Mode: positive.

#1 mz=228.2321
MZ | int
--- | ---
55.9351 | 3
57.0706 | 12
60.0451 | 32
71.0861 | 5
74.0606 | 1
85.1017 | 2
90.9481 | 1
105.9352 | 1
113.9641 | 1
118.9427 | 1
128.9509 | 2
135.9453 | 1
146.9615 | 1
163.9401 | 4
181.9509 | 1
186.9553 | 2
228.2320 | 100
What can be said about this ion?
Likely formula C14H29NO ([M+H]+, ion C14H30NO+). Confidence 0.94. Elutes at 2.4 min.
Structure candidates for C14H29NO [M+H]+, most likely first: N-dodecylacetamide, CCCCCCCCCCCCNC(C)=O, p=0.48; other, p=0.52
Fragment ions: m/z 228.2320 precursor; m/z 85.1017 C6H13+; m/z 71.0861 C5H11+; m/z 60.0451 C2H6NO+; m/z 57.0706 C4H9+

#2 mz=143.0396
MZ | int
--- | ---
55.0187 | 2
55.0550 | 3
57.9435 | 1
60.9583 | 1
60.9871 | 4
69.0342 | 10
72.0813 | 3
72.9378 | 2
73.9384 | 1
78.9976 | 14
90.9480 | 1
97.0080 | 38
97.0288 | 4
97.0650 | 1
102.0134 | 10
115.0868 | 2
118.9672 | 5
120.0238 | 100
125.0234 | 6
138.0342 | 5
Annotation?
Not annotated. Elutes at 2.5 min.

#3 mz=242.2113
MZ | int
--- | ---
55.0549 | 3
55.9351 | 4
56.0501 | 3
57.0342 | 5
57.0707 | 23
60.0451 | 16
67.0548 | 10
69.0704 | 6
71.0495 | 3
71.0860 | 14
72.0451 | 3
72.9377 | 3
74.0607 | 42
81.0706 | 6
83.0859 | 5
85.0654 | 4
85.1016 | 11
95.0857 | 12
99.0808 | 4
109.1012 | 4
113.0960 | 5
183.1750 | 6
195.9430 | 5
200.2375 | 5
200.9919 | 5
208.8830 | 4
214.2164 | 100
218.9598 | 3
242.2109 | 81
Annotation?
The ion is C14H28NO2+. Confidence 0.97. Elutes at 2.5 min.
Fragment ions: m/z 242.2109 precursor; m/z 214.2164 C13H28NO+; m/z 183.1750 C12H23O+; m/z 113.0960 C7H13O+; m/z 95.0857 C7H11+; m/z 85.1016 C6H13+; m/z 83.0859 C6H11+; m/z 81.0706 C6H9+; m/z 74.0607 C3H8NO+; m/z 71.0860 C5H11+; m/z 69.0704 C5H9+; m/z 67.0548 C5H7+; m/z 60.0451 C2H6NO+; m/z 57.0707 C4H9+; m/z 57.0342 C3H5O+

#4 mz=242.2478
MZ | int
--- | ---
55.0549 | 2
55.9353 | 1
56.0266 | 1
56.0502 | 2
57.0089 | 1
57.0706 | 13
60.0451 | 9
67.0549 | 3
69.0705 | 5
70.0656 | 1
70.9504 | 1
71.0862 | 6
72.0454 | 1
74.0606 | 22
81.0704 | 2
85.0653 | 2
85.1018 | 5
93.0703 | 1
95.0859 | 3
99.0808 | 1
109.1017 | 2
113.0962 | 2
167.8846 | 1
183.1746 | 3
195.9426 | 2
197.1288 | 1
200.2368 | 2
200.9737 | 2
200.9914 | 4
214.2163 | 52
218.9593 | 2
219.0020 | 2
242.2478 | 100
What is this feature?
Likely formula C15H31NO ([M+H]+, ion C15H32NO+). Confidence 0.89. Elutes at 2.6 min.
Fragment ions: m/z 242.2478 precursor; m/z 214.2163 C13H28NO+; m/z 183.1746 C12H23O+; m/z 109.1017 C8H13+; m/z 95.0859 C7H11+; m/z 85.1018 C6H13+; m/z 81.0704 C6H9+; m/z 74.0606 C3H8NO+; m/z 71.0862 C5H11+; m/z 69.0705 C5H9+; m/z 67.0549 C5H7+; m/z 60.0451 C2H6NO+; m/z 57.0706 C4H9+

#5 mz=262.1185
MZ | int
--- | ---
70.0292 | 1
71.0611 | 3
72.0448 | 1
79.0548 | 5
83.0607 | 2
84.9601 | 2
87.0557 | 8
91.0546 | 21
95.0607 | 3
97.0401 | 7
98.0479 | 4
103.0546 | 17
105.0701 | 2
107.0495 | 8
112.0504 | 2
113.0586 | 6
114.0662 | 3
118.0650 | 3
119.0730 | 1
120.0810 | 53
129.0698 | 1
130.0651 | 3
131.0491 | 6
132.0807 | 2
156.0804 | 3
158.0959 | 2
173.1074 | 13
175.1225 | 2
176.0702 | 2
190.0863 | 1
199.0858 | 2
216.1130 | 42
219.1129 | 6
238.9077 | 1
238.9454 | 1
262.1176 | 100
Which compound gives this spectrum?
Not annotated. Elutes at 2.6 min.

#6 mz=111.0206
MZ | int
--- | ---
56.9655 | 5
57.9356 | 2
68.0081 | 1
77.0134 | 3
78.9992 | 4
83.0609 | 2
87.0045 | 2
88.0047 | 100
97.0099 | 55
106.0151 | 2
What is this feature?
Unassigned. Elutes at 2.6 min.

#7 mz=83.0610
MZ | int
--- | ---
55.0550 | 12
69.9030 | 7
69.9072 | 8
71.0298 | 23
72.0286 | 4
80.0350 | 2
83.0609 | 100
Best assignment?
Not annotated. Elutes at 2.7 min.

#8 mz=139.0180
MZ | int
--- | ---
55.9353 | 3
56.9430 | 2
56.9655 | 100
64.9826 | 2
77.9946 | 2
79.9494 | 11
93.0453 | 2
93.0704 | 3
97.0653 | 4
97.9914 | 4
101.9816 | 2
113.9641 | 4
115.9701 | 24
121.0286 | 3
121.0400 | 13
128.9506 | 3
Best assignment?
Unknown. Elutes at 2.7 min.

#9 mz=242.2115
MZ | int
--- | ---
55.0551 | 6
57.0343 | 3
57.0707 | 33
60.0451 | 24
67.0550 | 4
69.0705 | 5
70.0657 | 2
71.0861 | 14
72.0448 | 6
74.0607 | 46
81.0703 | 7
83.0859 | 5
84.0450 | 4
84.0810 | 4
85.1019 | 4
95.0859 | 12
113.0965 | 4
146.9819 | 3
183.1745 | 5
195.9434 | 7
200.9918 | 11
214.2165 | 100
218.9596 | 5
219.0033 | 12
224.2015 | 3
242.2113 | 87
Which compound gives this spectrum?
The ion is C14H28NO2+. Confidence 0.97. Elutes at 2.8 min.
Fragment ions: m/z 242.2113 precursor; m/z 214.2165 C13H28NO+; m/z 183.1745 C12H23O+; m/z 95.0859 C7H11+; m/z 83.0859 C6H11+; m/z 81.0703 C6H9+; m/z 74.0607 C3H8NO+; m/z 72.0448 C3H6NO+; m/z 71.0861 C5H11+; m/z 69.0705 C5H9+; m/z 67.0550 C5H7+; m/z 60.0451 C2H6NO+; m/z 57.0707 C4H9+; m/z 55.0551 C4H7+

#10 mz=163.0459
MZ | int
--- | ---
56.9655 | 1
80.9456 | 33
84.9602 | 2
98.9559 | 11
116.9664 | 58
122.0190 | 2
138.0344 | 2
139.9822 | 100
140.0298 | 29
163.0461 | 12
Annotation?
Not annotated. Elutes at 2.8 min.

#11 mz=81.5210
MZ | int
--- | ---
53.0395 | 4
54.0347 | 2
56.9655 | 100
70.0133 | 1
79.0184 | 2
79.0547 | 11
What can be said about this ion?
Unknown. Elutes at 2.8 min.

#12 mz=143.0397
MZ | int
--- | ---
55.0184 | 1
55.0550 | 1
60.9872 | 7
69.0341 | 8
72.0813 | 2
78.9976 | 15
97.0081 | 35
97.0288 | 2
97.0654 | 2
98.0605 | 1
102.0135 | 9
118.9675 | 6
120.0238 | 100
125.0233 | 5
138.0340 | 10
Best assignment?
No annotation. Elutes at 2.9 min.

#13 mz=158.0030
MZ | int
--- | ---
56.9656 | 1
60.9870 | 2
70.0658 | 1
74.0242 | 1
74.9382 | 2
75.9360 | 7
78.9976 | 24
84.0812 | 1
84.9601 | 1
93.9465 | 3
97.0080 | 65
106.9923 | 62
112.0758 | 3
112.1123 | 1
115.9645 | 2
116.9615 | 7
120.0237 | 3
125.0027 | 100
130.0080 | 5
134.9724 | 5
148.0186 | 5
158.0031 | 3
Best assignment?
Not annotated. Elutes at 2.9 min.

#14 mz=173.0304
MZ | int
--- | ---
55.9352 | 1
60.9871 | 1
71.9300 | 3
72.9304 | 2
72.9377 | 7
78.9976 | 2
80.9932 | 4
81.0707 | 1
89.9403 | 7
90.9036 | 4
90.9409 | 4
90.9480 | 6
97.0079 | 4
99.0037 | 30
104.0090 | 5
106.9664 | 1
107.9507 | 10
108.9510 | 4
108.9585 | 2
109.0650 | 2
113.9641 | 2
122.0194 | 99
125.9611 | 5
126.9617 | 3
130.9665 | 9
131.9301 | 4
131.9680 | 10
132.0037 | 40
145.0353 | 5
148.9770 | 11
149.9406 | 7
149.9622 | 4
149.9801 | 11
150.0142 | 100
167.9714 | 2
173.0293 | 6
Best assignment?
Unassigned. Elutes at 3.0 min.

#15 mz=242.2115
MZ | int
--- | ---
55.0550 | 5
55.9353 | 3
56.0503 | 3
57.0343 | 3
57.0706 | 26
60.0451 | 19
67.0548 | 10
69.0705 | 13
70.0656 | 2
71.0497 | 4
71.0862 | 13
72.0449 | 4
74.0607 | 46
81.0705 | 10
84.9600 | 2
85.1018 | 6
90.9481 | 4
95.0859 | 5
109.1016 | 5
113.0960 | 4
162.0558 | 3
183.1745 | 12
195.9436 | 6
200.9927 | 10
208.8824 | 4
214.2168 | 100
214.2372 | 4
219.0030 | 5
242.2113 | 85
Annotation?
The ion is C14H28NO2+. Confidence 0.97. Elutes at 3.0 min.
Fragment ions: m/z 242.2113 precursor; m/z 214.2168 C13H28NO+; m/z 183.1745 C12H23O+; m/z 113.0960 C7H13O+; m/z 109.1016 C8H13+; m/z 95.0859 C7H11+; m/z 85.1018 C6H13+; m/z 81.0705 C6H9+; m/z 74.0607 C3H8NO+; m/z 71.0862 C5H11+; m/z 69.0705 C5H9+; m/z 67.0548 C5H7+; m/z 60.0451 C2H6NO+; m/z 57.0706 C4H9+; m/z 55.0550 C4H7+

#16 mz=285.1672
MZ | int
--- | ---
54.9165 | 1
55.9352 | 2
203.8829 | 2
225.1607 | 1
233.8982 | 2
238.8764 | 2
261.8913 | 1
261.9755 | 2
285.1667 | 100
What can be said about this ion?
No annotation. Elutes at 3.0 min.

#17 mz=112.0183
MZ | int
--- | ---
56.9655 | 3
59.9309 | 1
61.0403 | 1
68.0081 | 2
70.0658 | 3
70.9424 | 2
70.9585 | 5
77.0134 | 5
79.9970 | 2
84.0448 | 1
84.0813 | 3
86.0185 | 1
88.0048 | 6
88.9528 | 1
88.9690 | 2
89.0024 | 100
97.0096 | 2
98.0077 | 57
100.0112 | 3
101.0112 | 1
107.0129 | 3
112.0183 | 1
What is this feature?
No annotation. Elutes at 3.0 min.

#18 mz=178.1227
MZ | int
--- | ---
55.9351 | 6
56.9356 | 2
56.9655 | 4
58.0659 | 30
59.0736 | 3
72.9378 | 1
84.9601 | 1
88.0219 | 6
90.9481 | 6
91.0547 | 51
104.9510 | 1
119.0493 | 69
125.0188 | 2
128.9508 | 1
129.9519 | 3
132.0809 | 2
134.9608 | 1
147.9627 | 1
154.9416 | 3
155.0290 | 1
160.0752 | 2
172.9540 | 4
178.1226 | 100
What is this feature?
The ion is C11H16NO+. Confidence 1.00. Elutes at 3.3 min.
Structure candidates for C11H16NO [M]+, most likely first: (3-formylphenyl)methyl-trimethylazanium, C[N+](C)(C)Cc1cccc(C=O)c1, p=0.34; (2-formylphenyl)methyl-trimethylazanium, C[N+](C)(C)Cc1ccccc1C=O, p=0.27; trimethyl(phenacyl)azanium, C[N+](C)(C)CC(=O)c1ccccc1, p=0.16; (4-formylphenyl)methyl-trimethylazanium, C[N+](C)(C)Cc1ccc(C=O)cc1, p=0.04; other, p=0.19
Fragment ions: m/z 178.1226 precursor; m/z 119.0493 C8H7O+; m/z 91.0547 C7H7+; m/z 58.0659 C3H8N+

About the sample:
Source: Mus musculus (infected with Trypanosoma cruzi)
Mass spectrometer: Q Exactive
Study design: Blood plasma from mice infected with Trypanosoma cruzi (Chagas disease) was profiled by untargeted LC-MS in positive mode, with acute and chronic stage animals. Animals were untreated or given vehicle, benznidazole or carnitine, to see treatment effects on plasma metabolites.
This injection: latitude and longitude as deposited: 35.19 N, 97.44 W; material: blood plasma; extract: methanol (100%); health: acute Chagas disease; method: polar C18, positive mode, Q Exactive; treatment: carnitine
Title: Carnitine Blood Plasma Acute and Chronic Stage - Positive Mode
